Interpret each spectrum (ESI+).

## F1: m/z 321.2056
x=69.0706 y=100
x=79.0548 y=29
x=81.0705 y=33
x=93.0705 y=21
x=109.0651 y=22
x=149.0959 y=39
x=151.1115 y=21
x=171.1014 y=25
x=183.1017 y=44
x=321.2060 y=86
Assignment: Composition C19H29O4+; not identified further. Estimated probability 1.00. Elutes at 427 s.
Assigned peaks: 69.0706 = C5H9+ | 79.0548 = C6H7+ | 81.0705 = C6H9+ | 93.0705 = C7H9+ | 109.0651 = C7H9O+ | 149.0959 = C10H13O+ (C9H16O3 lost) | 151.1115 = C10H15O+ (C9H14O3 lost) | 171.1014 = C9H15O3+ (C10H14O lost) | 183.1017 = C10H15O3+ (C9H14O lost) | 321.2060 = precursor

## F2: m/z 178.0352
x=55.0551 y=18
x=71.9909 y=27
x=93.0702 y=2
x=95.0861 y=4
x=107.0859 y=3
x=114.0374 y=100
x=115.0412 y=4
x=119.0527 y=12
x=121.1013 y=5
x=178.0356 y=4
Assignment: [M+H]+, C6H11NOS2, C[S+]([O-])CCCCN=C=S, sulforaphane [level 2] Regioisomers cannot be ruled out by MS2. Class: Organosulfur compounds / Sulfoxides. Elutes at 369 s.
Assigned peaks: 55.0551 = C4H7+ (C2H5NOS2 lost) | 71.9909 = C2H2NS+ (C4H10OS lost) | 114.0374 = C5H8NS+ (CH4OS lost) | 119.0527 = C5H11OS+ (CHNS lost) | 178.0356 = precursor

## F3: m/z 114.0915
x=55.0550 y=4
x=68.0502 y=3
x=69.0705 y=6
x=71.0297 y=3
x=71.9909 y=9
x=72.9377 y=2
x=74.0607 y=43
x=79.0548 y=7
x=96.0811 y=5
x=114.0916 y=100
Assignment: Composition C6H12NO+; not identified further. Estimated probability 0.99. Elutes at 431 s.
Assigned peaks: 55.0550 = C4H7+ (C2H5NO lost) | 68.0502 = C4H6N+ (C2H6O lost) | 69.0705 = C5H9+ (CH3NO lost) | 74.0607 = C3H8NO+ (C3H4 lost) | 79.0548 = C6H7+ (H2O + NH3 lost) | 96.0811 = C6H10N+ (H2O lost) | 114.0916 = precursor

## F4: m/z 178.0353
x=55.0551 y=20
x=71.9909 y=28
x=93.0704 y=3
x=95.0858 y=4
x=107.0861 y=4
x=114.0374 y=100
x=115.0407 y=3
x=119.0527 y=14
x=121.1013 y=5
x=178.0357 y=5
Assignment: sulforaphane, C6H11NOS2, [M+H]+, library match (level 2). SMILES C[S+]([O-])CCCCN=C=S Stereochemistry is not determined. Belongs to Organosulfur compounds / Sulfoxides. Elutes at 398 s.
Assigned peaks: 55.0551 = C4H7+ (C2H5NOS2 lost) | 71.9909 = C2H2NS+ (C4H10OS lost) | 114.0374 = C5H8NS+ (CH4OS lost) | 119.0527 = C5H11OS+ (CHNS lost) | 178.0357 = precursor

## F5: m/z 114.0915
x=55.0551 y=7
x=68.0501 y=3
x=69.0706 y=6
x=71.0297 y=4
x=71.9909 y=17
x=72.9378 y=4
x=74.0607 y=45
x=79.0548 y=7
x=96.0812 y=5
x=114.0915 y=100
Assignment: Composition C6H12NO+; not identified further. Estimated probability 0.99. Elutes at 375 s.
Assigned peaks: 55.0551 = C4H7+ (C2H5NO lost) | 68.0501 = C4H6N+ (C2H6O lost) | 69.0706 = C5H9+ (CH3NO lost) | 74.0607 = C3H8NO+ (C3H4 lost) | 79.0548 = C6H7+ (H2O + NH3 lost) | 96.0812 = C6H10N+ (H2O lost) | 114.0915 = precursor

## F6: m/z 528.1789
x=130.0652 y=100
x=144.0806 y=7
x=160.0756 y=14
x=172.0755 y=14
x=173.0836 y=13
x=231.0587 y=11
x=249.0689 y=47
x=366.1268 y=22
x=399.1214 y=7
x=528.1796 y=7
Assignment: Likely formula C26H29N3O7S ([M+H]+, ion C26H30N3O7S+). Estimated probability 0.95. Elutes at 415 s.
Assigned peaks: 130.0652 = C9H8N+ | 144.0806 = C10H10N+ | 160.0756 = C10H10NO+ | 172.0755 = C11H10NO+ | 173.0836 = C11H11NO+• | 231.0587 = C12H11N2OS+ | 249.0689 = C12H13N2O2S+ | 366.1268 = C20H20N3O2S+ (C6H10O5 lost) | 528.1796 = precursor

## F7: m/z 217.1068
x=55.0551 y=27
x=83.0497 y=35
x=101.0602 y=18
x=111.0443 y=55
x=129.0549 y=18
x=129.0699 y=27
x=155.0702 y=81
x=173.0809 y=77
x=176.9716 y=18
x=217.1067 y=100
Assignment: Composition C10H17O5+; not identified further. Estimated probability 0.99. Elutes at 278 s.
Assigned peaks: 55.0551 = C4H7+ (C6H10O5 lost) | 83.0497 = C5H7O+ (C5H10O4 lost) | 101.0602 = C5H9O2+ (C5H8O3 lost) | 111.0443 = C6H7O2+ (C4H10O3 lost) | 129.0549 = C6H9O3+ (C4H8O2 lost) | 155.0702 = C8H11O3+ (C2H6O2 lost) | 173.0809 = C8H13O4+ (C2H4O lost) | 217.1067 = precursor

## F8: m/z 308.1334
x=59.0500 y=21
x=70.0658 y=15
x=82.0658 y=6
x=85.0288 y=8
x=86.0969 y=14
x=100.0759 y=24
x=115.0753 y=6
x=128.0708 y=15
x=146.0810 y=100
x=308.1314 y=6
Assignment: Likely formula C12H21NO8 ([M+H]+, ion C12H22NO8+). Estimated probability 0.93. Elutes at 255 s.
Assigned peaks: 59.0500 = C3H7O+ | 70.0658 = C4H8N+ | 82.0658 = C5H8N+ | 85.0288 = C4H5O2+ | 86.0969 = C5H12N+ | 100.0759 = C5H10NO+ | 115.0753 = C6H11O2+ (C6H11NO6 lost) | 128.0708 = C6H10NO2+ (C6H12O6 lost) | 146.0810 = C6H12NO3+ (C6H10O5 lost) | 308.1314 = precursor

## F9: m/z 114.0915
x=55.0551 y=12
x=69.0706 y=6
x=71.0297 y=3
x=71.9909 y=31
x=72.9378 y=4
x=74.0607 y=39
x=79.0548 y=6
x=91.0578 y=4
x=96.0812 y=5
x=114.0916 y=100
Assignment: Composition C6H12NO+; not identified further. Estimated probability 0.99. Elutes at 350 s.
Assigned peaks: 55.0551 = C4H7+ (C2H5NO lost) | 69.0706 = C5H9+ (CH3NO lost) | 74.0607 = C3H8NO+ (C3H4 lost) | 79.0548 = C6H7+ (H2O + NH3 lost) | 96.0812 = C6H10N+ (H2O lost) | 114.0916 = precursor

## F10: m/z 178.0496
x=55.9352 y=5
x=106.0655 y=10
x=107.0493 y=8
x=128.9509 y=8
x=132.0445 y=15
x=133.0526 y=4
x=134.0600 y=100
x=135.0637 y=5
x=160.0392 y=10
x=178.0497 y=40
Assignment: Likely formula C9H7NO3 ([M+H]+, ion C9H8NO3+). Class: Indoles and derivatives. Estimated probability 0.98. Elutes at 255 s.
Assigned peaks: 106.0655 = C7H8N+ (C2O3 lost) | 107.0493 = C7H7O+ (C2HNO2 lost) | 132.0445 = C8H6NO+ (CH2O2 lost) | 134.0600 = C8H8NO+ (CO2 lost) | 160.0392 = C9H6NO2+ (H2O lost) | 178.0497 = precursor

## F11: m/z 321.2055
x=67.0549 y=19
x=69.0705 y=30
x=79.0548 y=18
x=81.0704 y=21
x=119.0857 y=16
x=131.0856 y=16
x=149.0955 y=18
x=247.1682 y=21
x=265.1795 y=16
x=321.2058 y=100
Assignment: Composition C19H29O4+; not identified further. Estimated probability 1.00. Elutes at 398 s.
Assigned peaks: 67.0549 = C5H7+ | 69.0705 = C5H9+ | 79.0548 = C6H7+ | 81.0704 = C6H9+ | 119.0857 = C9H11+ | 131.0856 = C10H11+ (C9H18O4 lost) | 149.0955 = C10H13O+ (C9H16O3 lost) | 265.1795 = C16H25O3+ (C3H4O lost) | 321.2058 = precursor

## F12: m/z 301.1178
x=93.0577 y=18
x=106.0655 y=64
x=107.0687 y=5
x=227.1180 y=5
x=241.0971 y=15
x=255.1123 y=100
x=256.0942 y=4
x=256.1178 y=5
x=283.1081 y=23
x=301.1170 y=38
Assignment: Likely formula C16H16N2O4 ([M+H]+, ion C16H17N2O4+). Estimated probability 0.94. Elutes at 342 s.
Possible structures for C16H16N2O4 [M+H]+ (probability): C=CC1=C(C)C(=CC2=NC(=O)C(CCC(=O)O)=C2C)NC1=O 5% | O=C(O)CCc1ccnc(-c2cc(CCC(=O)O)ccn2)c1 5% | 2,3-bis(4-aminophenyl)butanedioic acid, Nc1ccc(C(C(=O)O)C(C(=O)O)c2ccc(N)cc2)cc1 3% | not listed 87%
Assigned peaks: 93.0577 = C6H7N+• | 106.0655 = C7H8N+ (C9H9NO4 lost) | 227.1180 = C14H15N2O+ (C2H2O3 lost) | 241.0971 = C14H13N2O2+ (C2H4O2 lost) | 255.1123 = C15H15N2O2+ (CH2O2 lost) | 283.1081 = C16H15N2O3+ (H2O lost) | 301.1170 = precursor

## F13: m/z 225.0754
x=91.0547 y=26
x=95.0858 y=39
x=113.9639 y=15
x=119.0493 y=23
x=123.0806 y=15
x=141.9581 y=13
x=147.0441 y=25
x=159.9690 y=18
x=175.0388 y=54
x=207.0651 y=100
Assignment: Formula C11H12O5, ion [M+H]+. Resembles Sinapic acid (COc1cc(C=CC(=O)O)cc(OC)c1O) but not peak for peak; possibly an isomer. Belongs to Phenylpropanoids and polyketides > Cinnamic acids and derivatives. Elutes at 302 s.
Assigned peaks: 91.0547 = C7H7+ (C4H6O5 lost) | 119.0493 = C8H7O+ (C3H6O4 lost) | 147.0441 = C9H7O2+ (C2H6O3 lost) | 175.0388 = C10H7O3+ (CH6O2 lost) | 207.0651 = C11H11O4+ (H2O lost)

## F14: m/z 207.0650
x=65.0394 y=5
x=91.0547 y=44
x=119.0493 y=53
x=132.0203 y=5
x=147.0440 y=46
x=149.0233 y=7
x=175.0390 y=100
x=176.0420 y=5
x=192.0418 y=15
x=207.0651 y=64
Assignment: Composition C11H11O4+; not identified further. Class: Cinnamic acids and derivatives. Possibly formed in the source. Estimated probability 1.00. Elutes at 290 s.
Assigned peaks: 65.0394 = C5H5+ (C6H6O4 lost) | 91.0547 = C7H7+ (C4H4O4 lost) | 119.0493 = C8H7O+ (C3H4O3 lost) | 147.0440 = C9H7O2+ (C2H4O2 lost) | 149.0233 = C8H5O3+ (C3H6O lost) | 175.0390 = C10H7O3+ (CH4O lost) | 192.0418 = C10H8O4+• | 207.0651 = precursor

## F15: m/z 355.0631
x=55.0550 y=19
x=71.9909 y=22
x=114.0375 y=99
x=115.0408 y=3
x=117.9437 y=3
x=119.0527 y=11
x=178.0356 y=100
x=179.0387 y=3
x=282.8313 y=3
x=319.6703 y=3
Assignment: No confident match or formula. Elutes at 334 s.

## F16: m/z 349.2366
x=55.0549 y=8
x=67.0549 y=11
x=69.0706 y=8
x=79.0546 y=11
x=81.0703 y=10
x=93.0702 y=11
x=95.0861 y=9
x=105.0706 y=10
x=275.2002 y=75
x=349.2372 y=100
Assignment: Composition C21H33O4+; not identified further. Estimated probability 1.00. Elutes at 420 s.
Possible structures for C21H34O5 [M+H-H2O]+ (probability): CCC=CCC1C(=O)C=CC1CCCCCCCC(=O)OCC(O)CO 20% | not listed 80%
Assigned peaks: 55.0549 = C4H7+ | 67.0549 = C5H7+ | 69.0706 = C5H9+ | 79.0546 = C6H7+ | 81.0703 = C6H9+ | 93.0702 = C7H9+ | 95.0861 = C7H11+ | 105.0706 = C8H9+ | 275.2002 = C18H27O2+ (C3H6O2 lost) | 349.2372 = precursor

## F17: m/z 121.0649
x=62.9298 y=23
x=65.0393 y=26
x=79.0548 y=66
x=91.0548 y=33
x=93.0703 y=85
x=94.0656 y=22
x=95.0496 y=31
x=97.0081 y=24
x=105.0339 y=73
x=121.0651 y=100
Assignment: Composition C8H9O+; not identified further. Estimated probability 0.99. Elutes at 232 s.
Assigned peaks: 65.0393 = C5H5+ (C3H4O lost) | 79.0548 = C6H7+ (C2H2O lost) | 91.0548 = C7H7+ (CH2O lost) | 93.0703 = C7H9+ (CO lost) | 95.0496 = C6H7O+ (C2H2 lost) | 105.0339 = C7H5O+ (CH4 lost) | 121.0651 = precursor

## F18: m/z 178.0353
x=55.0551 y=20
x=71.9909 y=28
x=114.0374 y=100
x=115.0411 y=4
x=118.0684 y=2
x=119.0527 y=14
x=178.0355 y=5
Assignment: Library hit: sulforaphane; C6H11NOS2; [M+H]+; C[S+]([O-])CCCCN=C=S. Stereochemistry is not determined. Class: Organosulfur compounds / Sulfoxides. Elutes at 344 s.
Assigned peaks: 55.0551 = C4H7+ (C2H5NOS2 lost) | 71.9909 = C2H2NS+ (C4H10OS lost) | 114.0374 = C5H8NS+ (CH4OS lost) | 118.0684 = C5H12NS+ (COS lost) | 119.0527 = C5H11OS+ (CHNS lost) | 178.0355 = precursor

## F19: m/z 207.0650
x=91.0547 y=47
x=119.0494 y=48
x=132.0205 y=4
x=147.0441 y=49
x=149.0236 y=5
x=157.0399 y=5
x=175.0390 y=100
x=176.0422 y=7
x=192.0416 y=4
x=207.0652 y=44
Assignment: Composition C11H11O4+; not identified further. Class: Cinnamic acids and derivatives. Estimated probability 1.00. Elutes at 352 s.
Assigned peaks: 91.0547 = C7H7+ (C4H4O4 lost) | 119.0494 = C8H7O+ (C3H4O3 lost) | 147.0441 = C9H7O2+ (C2H4O2 lost) | 149.0236 = C8H5O3+ (C3H6O lost) | 175.0390 = C10H7O3+ (CH4O lost) | 207.0652 = precursor

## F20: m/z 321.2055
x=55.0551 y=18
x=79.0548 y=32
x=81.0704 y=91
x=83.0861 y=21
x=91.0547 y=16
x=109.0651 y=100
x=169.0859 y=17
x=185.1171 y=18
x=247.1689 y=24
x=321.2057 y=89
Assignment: Composition C19H29O4+; not identified further. Estimated probability 1.00. Elutes at 386 s.
Assigned peaks: 55.0551 = C4H7+ | 79.0548 = C6H7+ | 81.0704 = C6H9+ | 83.0861 = C6H11+ | 91.0547 = C7H7+ | 109.0651 = C7H9O+ | 169.0859 = C9H13O3+ (C10H16O lost) | 185.1171 = C10H17O3+ (C9H12O lost) | 247.1689 = C16H23O2+ (C3H6O2 lost) | 321.2057 = precursor

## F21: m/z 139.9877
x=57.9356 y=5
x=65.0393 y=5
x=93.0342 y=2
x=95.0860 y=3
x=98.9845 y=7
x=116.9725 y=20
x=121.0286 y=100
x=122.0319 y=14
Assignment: No annotation. Elutes at 282 s.

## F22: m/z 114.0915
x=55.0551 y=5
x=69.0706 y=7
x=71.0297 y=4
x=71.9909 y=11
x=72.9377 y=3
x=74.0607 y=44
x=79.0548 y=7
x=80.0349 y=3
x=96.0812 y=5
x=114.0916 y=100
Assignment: Composition C6H12NO+; not identified further. Estimated probability 0.99. Elutes at 404 s.
Assigned peaks: 55.0551 = C4H7+ (C2H5NO lost) | 69.0706 = C5H9+ (CH3NO lost) | 74.0607 = C3H8NO+ (C3H4 lost) | 79.0548 = C6H7+ (H2O + NH3 lost) | 96.0812 = C6H10N+ (H2O lost) | 114.0916 = precursor

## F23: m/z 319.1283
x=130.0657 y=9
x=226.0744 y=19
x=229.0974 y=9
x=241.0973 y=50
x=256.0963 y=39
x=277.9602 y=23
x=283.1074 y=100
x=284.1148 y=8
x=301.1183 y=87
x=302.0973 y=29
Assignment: Unassigned. Elutes at 332 s.

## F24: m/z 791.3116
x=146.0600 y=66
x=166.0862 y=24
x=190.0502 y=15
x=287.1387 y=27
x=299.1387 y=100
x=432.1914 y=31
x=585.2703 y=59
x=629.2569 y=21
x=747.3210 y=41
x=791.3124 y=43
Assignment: Not annotated. Elutes at 371 s.

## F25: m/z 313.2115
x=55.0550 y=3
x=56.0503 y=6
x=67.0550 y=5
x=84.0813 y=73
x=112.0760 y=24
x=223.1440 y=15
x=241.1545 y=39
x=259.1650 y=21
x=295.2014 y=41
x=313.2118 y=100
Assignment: Composition C16H29N2O4+; not identified further. Estimated probability 0.99. Elutes at 423 s.
Assigned peaks: 55.0550 = C4H7+ | 56.0503 = C3H6N+ | 67.0550 = C5H7+ | 84.0813 = C5H10N+ | 112.0760 = C6H10NO+ | 223.1440 = C12H19N2O2+ (C4H10O2 lost) | 241.1545 = C12H21N2O3+ (C4H8O lost) | 259.1650 = C12H23N2O4+ (C4H6 lost) | 295.2014 = C16H27N2O3+ (H2O lost) | 313.2118 = precursor

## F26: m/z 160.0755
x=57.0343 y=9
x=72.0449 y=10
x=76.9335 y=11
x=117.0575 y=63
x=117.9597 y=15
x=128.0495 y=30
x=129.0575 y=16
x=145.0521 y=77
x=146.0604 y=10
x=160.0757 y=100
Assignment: Composition C10H10NO+; not identified further. Estimated probability 0.99. Elutes at 363 s.
Assigned peaks: 57.0343 = C3H5O+ (C7H5N lost) | 72.0449 = C3H6NO+ (C7H4 lost) | 117.0575 = C8H7N+• | 128.0495 = C9H6N+ (CH4O lost) | 129.0575 = C9H7N+• | 145.0521 = C9H7NO+• | 146.0604 = C9H8NO+ (CH2 lost) | 160.0757 = precursor

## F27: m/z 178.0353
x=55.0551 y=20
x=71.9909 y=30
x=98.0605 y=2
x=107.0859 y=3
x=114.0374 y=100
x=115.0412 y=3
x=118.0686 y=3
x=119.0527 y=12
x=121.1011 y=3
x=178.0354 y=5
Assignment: [M+H]+, C6H11NOS2, C[S+]([O-])CCCCN=C=S, sulforaphane [level 2] A positional isomer or stereoisomer could give the same spectrum. Class: Organosulfur compounds > Sulfoxides. Elutes at 357 s.
Assigned peaks: 55.0551 = C4H7+ (C2H5NOS2 lost) | 71.9909 = C2H2NS+ (C4H10OS lost) | 98.0605 = C5H8NO+ (CH4S2 lost) | 114.0374 = C5H8NS+ (CH4OS lost) | 118.0686 = C5H12NS+ (COS lost) | 119.0527 = C5H11OS+ (CHNS lost) | 178.0354 = precursor

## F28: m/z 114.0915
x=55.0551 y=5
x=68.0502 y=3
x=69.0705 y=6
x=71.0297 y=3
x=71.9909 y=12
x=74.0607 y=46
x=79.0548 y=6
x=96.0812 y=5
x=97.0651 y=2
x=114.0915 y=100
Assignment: Composition C6H12NO+; not identified further. Estimated probability 0.99. Elutes at 392 s.
Assigned peaks: 55.0551 = C4H7+ (C2H5NO lost) | 68.0502 = C4H6N+ (C2H6O lost) | 69.0705 = C5H9+ (CH3NO lost) | 74.0607 = C3H8NO+ (C3H4 lost) | 79.0548 = C6H7+ (H2O + NH3 lost) | 96.0812 = C6H10N+ (H2O lost) | 97.0651 = C6H9O+ (NH3 lost) | 114.0915 = precursor

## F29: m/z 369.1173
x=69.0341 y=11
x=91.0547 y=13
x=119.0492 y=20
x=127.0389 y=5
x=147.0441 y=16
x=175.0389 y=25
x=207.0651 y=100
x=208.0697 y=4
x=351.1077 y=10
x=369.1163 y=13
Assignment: Composition C17H21O9+; not identified further. Class: Cinnamic acids and derivatives. Estimated probability 1.00. Elutes at 356 s.
Assigned peaks: 69.0341 = C4H5O+ | 91.0547 = C7H7+ | 119.0492 = C8H7O+ | 127.0389 = C6H7O3+ | 147.0441 = C9H7O2+ | 175.0389 = C10H7O3+ (C7H14O6 lost) | 207.0651 = C11H11O4+ (C6H10O5 lost) | 351.1077 = C17H19O8+ (H2O lost) | 369.1163 = precursor

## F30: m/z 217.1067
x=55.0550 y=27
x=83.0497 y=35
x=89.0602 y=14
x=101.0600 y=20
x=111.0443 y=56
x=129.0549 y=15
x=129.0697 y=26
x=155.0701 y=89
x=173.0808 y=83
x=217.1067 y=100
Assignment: Composition C10H17O5+; not identified further. Estimated probability 0.99. Elutes at 237 s.
Assigned peaks: 55.0550 = C4H7+ (C6H10O5 lost) | 83.0497 = C5H7O+ (C5H10O4 lost) | 89.0602 = C4H9O2+ (C6H8O3 lost) | 101.0600 = C5H9O2+ (C5H8O3 lost) | 111.0443 = C6H7O2+ (C4H10O3 lost) | 129.0549 = C6H9O3+ (C4H8O2 lost) | 155.0701 = C8H11O3+ (C2H6O2 lost) | 173.0808 = C8H13O4+ (C2H4O lost) | 217.1067 = precursor

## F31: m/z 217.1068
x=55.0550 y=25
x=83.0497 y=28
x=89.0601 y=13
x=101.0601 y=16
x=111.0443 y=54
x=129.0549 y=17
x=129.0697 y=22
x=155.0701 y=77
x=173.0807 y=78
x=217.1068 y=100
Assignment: Composition C10H17O5+; not identified further. Estimated probability 0.99. Elutes at 249 s.
Assigned peaks: 55.0550 = C4H7+ (C6H10O5 lost) | 83.0497 = C5H7O+ (C5H10O4 lost) | 89.0601 = C4H9O2+ (C6H8O3 lost) | 101.0601 = C5H9O2+ (C5H8O3 lost) | 111.0443 = C6H7O2+ (C4H10O3 lost) | 129.0549 = C6H9O3+ (C4H8O2 lost) | 155.0701 = C8H11O3+ (C2H6O2 lost) | 173.0807 = C8H13O4+ (C2H4O lost) | 217.1068 = precursor

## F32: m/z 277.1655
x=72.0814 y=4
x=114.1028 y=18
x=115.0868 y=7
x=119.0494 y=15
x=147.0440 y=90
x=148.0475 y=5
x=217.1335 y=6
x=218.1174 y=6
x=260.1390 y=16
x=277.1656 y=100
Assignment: Level 2: Coumaroyl agmatine | C14H20N4O2 | [M+H]+ | NC(N)=NCCCCNC(=O)C=Cc1ccc(O)cc1. (Phenylpropanoids and polyketides > Cinnamic acids and derivatives). Elutes at 265 s.
Assigned peaks: 72.0814 = C4H10N+ | 114.1028 = C5H12N3+ (C9H9NO2 lost) | 115.0868 = C5H11N2O+ (C9H10N2O lost) | 119.0494 = C8H7O+ (C6H14N4O lost) | 147.0440 = C9H7O2+ coumaroyl acylium | 217.1335 = C13H17N2O+ (CH4N2O lost) | 218.1174 = C13H16NO2+ (CH5N3 lost) | 260.1390 = C14H18N3O2+ (NH3 lost) | 277.1656 = precursor

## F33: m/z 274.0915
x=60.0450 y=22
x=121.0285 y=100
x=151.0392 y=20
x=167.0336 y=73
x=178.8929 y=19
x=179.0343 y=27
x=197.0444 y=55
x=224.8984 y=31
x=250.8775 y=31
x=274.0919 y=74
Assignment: Composition C11H16NO7+; not identified further. Estimated probability 1.00. Elutes at 233 s.
Assigned peaks: 60.0450 = C2H6NO+ | 121.0285 = C7H5O2+ (C4H11NO5 lost) | 151.0392 = C8H7O3+ (C3H9NO4 lost) | 167.0336 = C8H7O4+ (C3H9NO3 lost) | 179.0343 = C9H7O4+ (C2H9NO3 lost) | 197.0444 = C9H9O5+ (C2H7NO2 lost) | 274.0919 = precursor

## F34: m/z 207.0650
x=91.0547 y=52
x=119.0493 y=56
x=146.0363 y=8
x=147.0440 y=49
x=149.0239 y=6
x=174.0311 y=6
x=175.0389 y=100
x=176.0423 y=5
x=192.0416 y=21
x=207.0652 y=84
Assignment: Composition C11H11O4+; not identified further. Class: Cinnamic acids and derivatives. Possibly formed in the source. Estimated probability 1.00. Elutes at 341 s.
Assigned peaks: 91.0547 = C7H7+ (C4H4O4 lost) | 119.0493 = C8H7O+ (C3H4O3 lost) | 147.0440 = C9H7O2+ (C2H4O2 lost) | 149.0239 = C8H5O3+ (C3H6O lost) | 175.0389 = C10H7O3+ (CH4O lost) | 192.0416 = C10H8O4+• | 207.0652 = precursor

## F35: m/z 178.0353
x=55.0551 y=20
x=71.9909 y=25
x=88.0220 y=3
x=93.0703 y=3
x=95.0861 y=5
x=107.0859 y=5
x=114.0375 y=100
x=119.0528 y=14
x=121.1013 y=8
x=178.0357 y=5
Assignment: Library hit: sulforaphane; C6H11NOS2; [M+H]+; C[S+]([O-])CCCCN=C=S. Belongs to Sulfoxides. Elutes at 425 s.
Assigned peaks: 55.0551 = C4H7+ (C2H5NOS2 lost) | 71.9909 = C2H2NS+ (C4H10OS lost) | 114.0375 = C5H8NS+ (CH4OS lost) | 119.0528 = C5H11OS+ (CHNS lost) | 178.0357 = precursor

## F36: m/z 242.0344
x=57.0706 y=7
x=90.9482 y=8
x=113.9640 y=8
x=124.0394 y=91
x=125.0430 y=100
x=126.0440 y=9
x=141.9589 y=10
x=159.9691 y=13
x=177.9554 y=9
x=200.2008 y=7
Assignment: Unassigned. Elutes at 259 s.

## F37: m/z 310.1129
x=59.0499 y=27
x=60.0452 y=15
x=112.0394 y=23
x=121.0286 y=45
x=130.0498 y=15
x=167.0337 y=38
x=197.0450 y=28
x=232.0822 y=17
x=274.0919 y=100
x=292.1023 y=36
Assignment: Level 2: N-acetylneuraminate | C11H19NO9 | [M+H]+ | CC(=O)NC1C(O)CC(O)(C(=O)O)OC1C(O)C(O)CO The isomer Aceneuramic acid (CC(=O)NC(C(O)CC(=O)C(=O)O)C(O)C(O)C(O)CO) fits about as well. Class: Organooxygen compounds. Elutes at 427 s.
Assigned peaks: 60.0452 = C2H6NO+ | 112.0394 = C5H6NO2+ (C6H14O7 lost) | 121.0286 = C7H5O2+ (C4H15NO7 lost) | 130.0498 = C5H8NO3+ (C6H12O6 lost) | 167.0337 = C8H7O4+ (C3H13NO5 lost) | 197.0450 = C9H9O5+ (C2H11NO4 lost) | 232.0822 = C9H14NO6+ (C2H6O3 lost) | 274.0919 = C11H16NO7+ (2 H2O lost) | 292.1023 = C11H18NO8+ (H2O lost)

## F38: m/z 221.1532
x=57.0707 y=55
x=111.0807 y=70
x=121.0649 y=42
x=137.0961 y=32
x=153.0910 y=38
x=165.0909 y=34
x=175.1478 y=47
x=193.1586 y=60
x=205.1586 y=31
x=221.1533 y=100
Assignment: Composition C14H21O2+; not identified further. Estimated probability 1.00. Elutes at 239 s.
Assigned peaks: 57.0707 = C4H9+ (C10H12O2 lost) | 111.0807 = C7H11O+ (C7H10O lost) | 121.0649 = C8H9O+ (C6H12O lost) | 137.0961 = C9H13O+ (C5H8O lost) | 153.0910 = C9H13O2+ (C5H8 lost) | 165.0909 = C10H13O2+ (C4H8 lost) | 175.1478 = C13H19+ (CH2O2 lost) | 193.1586 = C13H21O+ (CO lost) | 221.1533 = precursor

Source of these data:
Sample: run type: pooled QC
Project: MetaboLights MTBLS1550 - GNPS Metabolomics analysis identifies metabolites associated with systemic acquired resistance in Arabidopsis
Tags: GNPS Metabolomics MetaboLights
Repository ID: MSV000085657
